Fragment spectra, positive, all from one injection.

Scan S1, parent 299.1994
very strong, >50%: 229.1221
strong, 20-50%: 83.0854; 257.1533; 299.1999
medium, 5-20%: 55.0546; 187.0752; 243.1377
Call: Composition C20H27O2+; not identified further. Observed at 400 s.

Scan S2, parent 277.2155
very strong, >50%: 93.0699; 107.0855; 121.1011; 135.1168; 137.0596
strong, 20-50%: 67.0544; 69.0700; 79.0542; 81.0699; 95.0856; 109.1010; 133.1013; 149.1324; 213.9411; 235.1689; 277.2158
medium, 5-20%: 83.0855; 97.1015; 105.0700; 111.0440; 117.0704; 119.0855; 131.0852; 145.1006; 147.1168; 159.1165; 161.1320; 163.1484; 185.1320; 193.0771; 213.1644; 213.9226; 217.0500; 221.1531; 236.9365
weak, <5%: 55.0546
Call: Lipid FA 18:3;O (C18H30O3, [M+H-H2O]+), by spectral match. Observed at 400 s.

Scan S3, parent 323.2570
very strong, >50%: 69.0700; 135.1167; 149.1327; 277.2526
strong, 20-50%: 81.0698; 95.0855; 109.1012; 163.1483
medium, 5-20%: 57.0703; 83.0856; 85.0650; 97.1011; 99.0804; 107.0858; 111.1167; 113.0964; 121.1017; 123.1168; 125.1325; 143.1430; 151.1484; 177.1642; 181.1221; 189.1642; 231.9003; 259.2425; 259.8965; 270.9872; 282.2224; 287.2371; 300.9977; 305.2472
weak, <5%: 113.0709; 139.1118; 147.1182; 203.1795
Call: Ion C20H35O3+, likely [M+H]+ of C20H34O3; structure open. Observed at 405 s.
Ranked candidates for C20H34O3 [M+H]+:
0.13 Imbricatolic Acid, C=C1CCC2C(C)(C(=O)O)CCCC2(C)C1CCC(C)CCO
0.87 not listed

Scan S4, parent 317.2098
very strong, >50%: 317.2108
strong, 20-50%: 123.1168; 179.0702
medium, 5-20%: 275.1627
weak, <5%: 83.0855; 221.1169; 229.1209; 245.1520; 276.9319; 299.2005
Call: Composition C20H29O3+; not identified further. Observed at 421 s.

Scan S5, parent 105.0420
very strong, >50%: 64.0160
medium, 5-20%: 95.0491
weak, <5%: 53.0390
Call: Composition C4H6N2Na+; not identified further. Observed at 439 s.

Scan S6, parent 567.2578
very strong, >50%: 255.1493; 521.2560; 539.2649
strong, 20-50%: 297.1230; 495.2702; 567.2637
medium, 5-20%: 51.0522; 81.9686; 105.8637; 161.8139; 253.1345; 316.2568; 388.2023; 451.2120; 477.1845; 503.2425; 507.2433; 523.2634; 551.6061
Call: Ion C33H35N4O5+, likely [M+H]+ of C33H34N4O5; structure open. Likely class: Tetrapyrroles and derivatives. Observed at 440 s.

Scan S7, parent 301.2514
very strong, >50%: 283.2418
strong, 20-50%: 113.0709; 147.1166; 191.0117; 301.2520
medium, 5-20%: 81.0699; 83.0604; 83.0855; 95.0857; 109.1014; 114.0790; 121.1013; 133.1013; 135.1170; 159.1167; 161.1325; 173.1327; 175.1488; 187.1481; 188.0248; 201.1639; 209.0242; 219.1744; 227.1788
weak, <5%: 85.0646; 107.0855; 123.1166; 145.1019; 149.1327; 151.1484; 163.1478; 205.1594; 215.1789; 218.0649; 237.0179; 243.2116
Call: Composition C21H33O+; not identified further. Observed at 461 s.
Ranked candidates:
0.07 CC(=O)C1CCC2C3CC=C4CCCCC4(C)C3CCC12C as [M+H]+
0.05 3alpha-hydroxy-5alpha-pregnan-20-one, CC(=O)C1CCC2C3CCC4CC(O)CCC4(C)C3CCC12C as [M+H-H2O]+
0.88 not listed

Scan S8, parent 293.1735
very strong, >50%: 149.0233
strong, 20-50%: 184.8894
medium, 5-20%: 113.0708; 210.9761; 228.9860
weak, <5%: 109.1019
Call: Ion C17H25O4+, likely [M+H]+ of C17H24O4; structure open. Likely class: Benzene and substituted derivatives. Observed at 473 s.
Ranked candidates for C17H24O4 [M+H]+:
0.09 monoisononyl phthalate, CC(C)CCCCCCOC(=O)c1ccccc1C(=O)O
0.05 2-nonoxycarbonylbenzoic acid, CCCCCCCCCOC(=O)c1ccccc1C(=O)O
0.86 not listed

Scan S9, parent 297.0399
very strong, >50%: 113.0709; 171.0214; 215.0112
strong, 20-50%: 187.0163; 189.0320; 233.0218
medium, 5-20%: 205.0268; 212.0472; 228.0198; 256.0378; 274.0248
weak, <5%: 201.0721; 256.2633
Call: Unassigned. Observed at 493 s.

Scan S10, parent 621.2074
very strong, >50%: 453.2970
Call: Not annotated. Observed at 498 s.

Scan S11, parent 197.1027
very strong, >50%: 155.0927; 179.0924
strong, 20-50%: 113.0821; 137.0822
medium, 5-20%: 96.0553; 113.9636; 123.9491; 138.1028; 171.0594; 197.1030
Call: Ion C8H13N4O2+, likely [M+H]+ of C8H12N4O2; structure open. Observed at 535 s.

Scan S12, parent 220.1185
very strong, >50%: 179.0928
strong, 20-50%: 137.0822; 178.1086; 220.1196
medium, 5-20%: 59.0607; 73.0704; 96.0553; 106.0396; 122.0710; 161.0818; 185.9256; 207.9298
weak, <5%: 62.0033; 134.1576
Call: Composition C10H14N5O+; not identified further. Observed at 535 s.

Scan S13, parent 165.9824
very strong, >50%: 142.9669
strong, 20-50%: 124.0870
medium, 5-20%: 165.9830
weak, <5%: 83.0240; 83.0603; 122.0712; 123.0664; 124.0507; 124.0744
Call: Unknown. Observed at 642 s.

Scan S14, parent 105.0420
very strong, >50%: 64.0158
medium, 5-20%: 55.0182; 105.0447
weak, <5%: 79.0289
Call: Composition C4H6N2Na+; not identified further. Observed at 668 s.

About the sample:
Sample origin: Equus quagga boehmi
Instrument: Q Exactive
Extract: 50% methanol
Material: feces
Method: LC-MS/MS, Q Exactive, DDA
Dataset: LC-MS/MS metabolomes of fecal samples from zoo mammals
Tags: Feces
